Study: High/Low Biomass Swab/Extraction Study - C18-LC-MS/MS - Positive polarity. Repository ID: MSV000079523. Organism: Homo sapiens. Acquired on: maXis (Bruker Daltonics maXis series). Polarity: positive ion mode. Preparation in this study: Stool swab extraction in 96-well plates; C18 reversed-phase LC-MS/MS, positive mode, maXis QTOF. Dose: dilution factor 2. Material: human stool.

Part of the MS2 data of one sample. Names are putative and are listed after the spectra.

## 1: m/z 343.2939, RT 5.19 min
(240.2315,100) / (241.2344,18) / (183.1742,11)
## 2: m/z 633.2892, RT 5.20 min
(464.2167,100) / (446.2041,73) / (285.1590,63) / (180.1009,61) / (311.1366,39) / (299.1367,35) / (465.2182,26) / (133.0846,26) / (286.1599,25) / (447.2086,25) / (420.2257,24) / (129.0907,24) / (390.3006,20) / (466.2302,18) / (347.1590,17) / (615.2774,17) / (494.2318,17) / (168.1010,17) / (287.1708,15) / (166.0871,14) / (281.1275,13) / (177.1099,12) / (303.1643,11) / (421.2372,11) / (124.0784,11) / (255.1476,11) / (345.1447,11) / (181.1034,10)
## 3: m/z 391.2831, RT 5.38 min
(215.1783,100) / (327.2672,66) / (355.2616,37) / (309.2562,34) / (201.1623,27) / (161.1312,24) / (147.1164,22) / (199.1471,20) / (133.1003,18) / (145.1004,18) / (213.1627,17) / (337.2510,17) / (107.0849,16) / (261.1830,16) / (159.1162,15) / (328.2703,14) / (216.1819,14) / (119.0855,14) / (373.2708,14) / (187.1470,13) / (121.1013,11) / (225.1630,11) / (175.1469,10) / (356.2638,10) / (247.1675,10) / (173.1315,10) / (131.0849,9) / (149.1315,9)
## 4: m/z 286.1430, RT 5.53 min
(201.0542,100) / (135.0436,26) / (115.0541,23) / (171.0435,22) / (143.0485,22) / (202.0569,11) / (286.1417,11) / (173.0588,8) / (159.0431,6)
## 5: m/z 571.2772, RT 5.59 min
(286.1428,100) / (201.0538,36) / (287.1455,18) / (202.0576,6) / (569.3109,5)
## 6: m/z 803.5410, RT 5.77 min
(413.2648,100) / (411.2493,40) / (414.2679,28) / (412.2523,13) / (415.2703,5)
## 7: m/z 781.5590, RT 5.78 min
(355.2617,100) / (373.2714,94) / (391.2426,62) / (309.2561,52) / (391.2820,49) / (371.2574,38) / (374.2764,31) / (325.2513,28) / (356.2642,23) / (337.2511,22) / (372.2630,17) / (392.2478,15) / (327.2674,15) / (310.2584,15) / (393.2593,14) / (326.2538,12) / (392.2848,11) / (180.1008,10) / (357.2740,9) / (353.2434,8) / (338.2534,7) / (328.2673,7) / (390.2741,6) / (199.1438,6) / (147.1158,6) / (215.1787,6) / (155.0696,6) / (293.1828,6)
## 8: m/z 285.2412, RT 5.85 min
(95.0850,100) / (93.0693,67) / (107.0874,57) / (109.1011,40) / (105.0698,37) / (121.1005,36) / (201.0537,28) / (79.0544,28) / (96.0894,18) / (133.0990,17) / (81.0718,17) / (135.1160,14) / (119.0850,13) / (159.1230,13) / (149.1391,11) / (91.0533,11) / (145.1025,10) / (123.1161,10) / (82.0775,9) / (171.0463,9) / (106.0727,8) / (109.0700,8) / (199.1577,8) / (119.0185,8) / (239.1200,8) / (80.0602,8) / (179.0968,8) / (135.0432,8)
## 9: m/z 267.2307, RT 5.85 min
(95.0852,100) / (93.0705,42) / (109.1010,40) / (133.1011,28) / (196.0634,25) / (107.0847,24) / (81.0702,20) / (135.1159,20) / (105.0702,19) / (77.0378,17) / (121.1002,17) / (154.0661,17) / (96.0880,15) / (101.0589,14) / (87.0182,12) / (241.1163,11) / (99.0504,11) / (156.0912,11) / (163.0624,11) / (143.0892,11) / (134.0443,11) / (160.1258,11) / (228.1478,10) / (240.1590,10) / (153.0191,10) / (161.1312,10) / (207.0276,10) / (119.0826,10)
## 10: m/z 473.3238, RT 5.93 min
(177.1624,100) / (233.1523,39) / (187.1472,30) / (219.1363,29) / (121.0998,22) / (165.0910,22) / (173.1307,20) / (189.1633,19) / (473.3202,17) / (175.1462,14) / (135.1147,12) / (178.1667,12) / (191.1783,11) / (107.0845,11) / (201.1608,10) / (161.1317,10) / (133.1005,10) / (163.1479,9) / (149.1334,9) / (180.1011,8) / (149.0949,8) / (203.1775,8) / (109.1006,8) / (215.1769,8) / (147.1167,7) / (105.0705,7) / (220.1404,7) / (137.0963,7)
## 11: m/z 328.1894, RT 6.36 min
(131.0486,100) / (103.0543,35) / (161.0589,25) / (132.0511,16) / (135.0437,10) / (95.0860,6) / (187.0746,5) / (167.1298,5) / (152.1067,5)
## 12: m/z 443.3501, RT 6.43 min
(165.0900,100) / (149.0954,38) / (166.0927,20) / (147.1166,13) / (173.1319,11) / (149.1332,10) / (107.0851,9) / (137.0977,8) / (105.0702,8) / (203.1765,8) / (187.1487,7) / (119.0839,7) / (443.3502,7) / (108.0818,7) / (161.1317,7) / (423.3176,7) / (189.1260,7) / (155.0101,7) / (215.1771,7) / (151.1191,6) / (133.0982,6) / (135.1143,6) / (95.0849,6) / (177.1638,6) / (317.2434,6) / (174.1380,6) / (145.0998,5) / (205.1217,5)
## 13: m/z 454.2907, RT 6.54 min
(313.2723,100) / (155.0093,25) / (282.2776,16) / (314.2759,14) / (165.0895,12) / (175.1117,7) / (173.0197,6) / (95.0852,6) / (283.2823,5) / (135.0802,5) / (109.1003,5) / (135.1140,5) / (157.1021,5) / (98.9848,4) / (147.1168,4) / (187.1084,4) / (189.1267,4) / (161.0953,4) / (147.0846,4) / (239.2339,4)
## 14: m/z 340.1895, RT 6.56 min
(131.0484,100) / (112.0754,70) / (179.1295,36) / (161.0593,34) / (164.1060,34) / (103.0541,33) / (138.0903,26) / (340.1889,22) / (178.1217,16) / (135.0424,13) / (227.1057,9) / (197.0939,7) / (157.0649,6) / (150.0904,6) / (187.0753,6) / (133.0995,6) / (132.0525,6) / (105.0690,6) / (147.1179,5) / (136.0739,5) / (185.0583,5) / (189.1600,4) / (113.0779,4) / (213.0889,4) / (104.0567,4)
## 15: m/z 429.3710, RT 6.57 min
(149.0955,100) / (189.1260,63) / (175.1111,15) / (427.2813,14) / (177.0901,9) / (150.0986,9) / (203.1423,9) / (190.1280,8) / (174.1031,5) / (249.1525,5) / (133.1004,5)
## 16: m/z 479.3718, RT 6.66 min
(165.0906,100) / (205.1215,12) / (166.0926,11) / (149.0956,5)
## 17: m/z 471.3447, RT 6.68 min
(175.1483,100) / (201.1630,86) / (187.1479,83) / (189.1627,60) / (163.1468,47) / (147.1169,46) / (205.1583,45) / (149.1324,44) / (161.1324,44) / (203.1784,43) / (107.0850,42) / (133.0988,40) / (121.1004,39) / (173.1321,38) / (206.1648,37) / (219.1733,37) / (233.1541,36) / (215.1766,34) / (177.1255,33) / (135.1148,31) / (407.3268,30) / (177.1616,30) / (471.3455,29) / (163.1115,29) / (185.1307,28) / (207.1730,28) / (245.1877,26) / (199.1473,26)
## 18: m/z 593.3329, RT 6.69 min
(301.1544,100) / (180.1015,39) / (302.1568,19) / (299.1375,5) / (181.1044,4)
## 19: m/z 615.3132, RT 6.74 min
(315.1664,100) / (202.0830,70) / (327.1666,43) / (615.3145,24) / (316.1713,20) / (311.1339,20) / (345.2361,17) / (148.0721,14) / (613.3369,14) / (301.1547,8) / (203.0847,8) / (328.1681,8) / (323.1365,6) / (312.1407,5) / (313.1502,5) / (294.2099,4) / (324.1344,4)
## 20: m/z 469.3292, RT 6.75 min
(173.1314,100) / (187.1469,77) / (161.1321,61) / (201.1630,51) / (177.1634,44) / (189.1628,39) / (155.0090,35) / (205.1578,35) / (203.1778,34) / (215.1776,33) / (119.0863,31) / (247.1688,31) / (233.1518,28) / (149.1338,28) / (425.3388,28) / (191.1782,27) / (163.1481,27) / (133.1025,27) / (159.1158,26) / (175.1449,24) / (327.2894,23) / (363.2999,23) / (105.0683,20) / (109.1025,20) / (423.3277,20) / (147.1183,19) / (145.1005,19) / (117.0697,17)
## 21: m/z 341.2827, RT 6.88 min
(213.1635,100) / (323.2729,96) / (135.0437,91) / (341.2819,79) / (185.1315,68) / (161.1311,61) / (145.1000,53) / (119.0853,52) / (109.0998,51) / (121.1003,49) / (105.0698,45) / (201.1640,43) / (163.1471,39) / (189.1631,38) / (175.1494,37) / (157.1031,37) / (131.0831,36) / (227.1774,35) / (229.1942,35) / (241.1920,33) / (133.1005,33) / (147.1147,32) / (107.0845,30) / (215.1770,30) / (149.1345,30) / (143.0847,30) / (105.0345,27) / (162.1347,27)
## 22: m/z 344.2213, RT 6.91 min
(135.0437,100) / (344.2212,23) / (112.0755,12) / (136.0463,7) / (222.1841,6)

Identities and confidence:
1 (343.2939): Ion formula C19H39N2O3+; adduct and structure open.
2 (633.2892): Ion formula C34H41N4O8+; adduct and structure open. Estimated probability 0.92.
3 (391.2831): [M+H]+ of 12-Ketolithocholic acid (C24H38O4); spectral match. CC(CCC(=O)O)C1CCC2C3CCC4CC(O)CCC4(C)C3CC(=O)C12C
4 (286.1430): Neutral formula C17H19NO3 ([M+H]+); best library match Piperine, SMILES O=C(C=CC=Cc1ccc2c(c1)OCO2)N1CCCCC1.
5 (571.2772): Ion formula C34H39N2O6+; adduct and structure open. Estimated probability 1.00.
6 (803.5410): Ion formula C48H76NaO8+; adduct and structure open. Class: Steroids and steroid derivatives. Estimated probability 1.00.
7 (781.5590): Ion formula C48H77O8+; adduct and structure open. Class: Steroids and steroid derivatives. Estimated probability 0.99.
8 (285.2412): Ion formula C17H33O3+; adduct and structure open.
9 (267.2307): Ion formula C17H31O2+; adduct and structure open. Estimated probability 0.96.
10 (473.3238): Ion formula probably C29H45O5+. Estimated probability 0.59.
11 (328.1894): Ion formula C20H26NO3+; adduct and structure open.
12 (443.3501): Ion formula C29H47O3+; adduct and structure open.
Candidates for C29H48O4 [M+H-H2O]+, with the chance of each: 13'-carboxy-alpha-tocopherol, Cc1c(C)c2c(c(C)c1O)CCC(C)(CCCC(C)CCCC(C)CCCC(C)C(=O)O)O2 14%; none of these 86%
13 (454.2907): LPE 16:0, C21H44NO7P, [M+H]+; lysophosphatidylethanolamine by its class-specific fragments.
14 (340.1895): Ion formula C21H26NO3+; adduct and structure open. Class: Benzodioxoles. Estimated probability 0.98.
15 (429.3710): Ion formula C29H49O2+; adduct and structure open. Estimated probability 1.00.
Candidates for C29H48O2 [M+H]+, with the chance of each: CC(C)=CCCC(C)CCCC(C)CCCC1(C)CCc2c(C)c(O)c(C)c(C)c2O1 9%; Cc1cc(C)c2c(c1C)OC(C)(CCCC(C)CCCC(C)CCCC1(C)CO1)CC2 (in silico) 6%; Cc1cc(C)c2c(c1C)OC(C)(CCCC(C)CCCC(C)CCCC(C)C=O)CC2 (in silico) 4%; none of these 81%
16 (479.3718): Ion formula C29H51O5+; adduct and structure open. Estimated probability 0.99.
17 (471.3447): Likely formula C30H46O4 ([M+H]+, ion C30H47O4+). Estimated probability 0.76.
Candidates, with the chance of each: CC1(C)CCC2(C(=O)O)CCC3(C)C(=CCC4C5(C)CCC(=O)C(C)(CO)C5CCC43C)C2C1 as [M+H]+ 7%; C=C(C)C1CCC2(C(=O)O)CCC3(C)C(CCC4C5(C)CCC(=O)C(C)(C)C5C(O)CC43C)C12 as [M+H]+ 7%; Asiatic Acid, CC1CCC2(C(=O)O)CCC3(C)C(=CCC4C5(C)CC(O)C(O)C(C)(CO)C5CCC43C)C2C1C as [M+H-H2O]+ 3%; none of these 83%
18 (593.3329): Ion formula C33H45N4O6+; adduct and structure open. Class: Tetrapyrroles and derivatives.
19 (615.3132): Likely formula C33H44N4O6 ([M+Na]+, ion C33H44N4NaO6+).
Candidates for C33H44N4O6 [M+Na]+, with the chance of each: C=CC1=C(C)C(Cc2[nH]c(CC3=C(CCC(=O)O)C(C)C(=CC4NC(=O)C(C)C4CC)N3)c(CCC(=O)O)c2C)NC1=O 14%; none of these 86%
20 (469.3292): Ion formula probably C30H45O4+. Estimated probability 0.60.
21 (341.2827): Ion formula C24H37O+; adduct and structure open. Estimated probability 0.97.
22 (344.2213): [M+H]+, C21H29NO3, O=C(CCCCCCC=Cc1ccc2c(c1)OCO2)N1CCCCC1, Piperolein B [level 2]
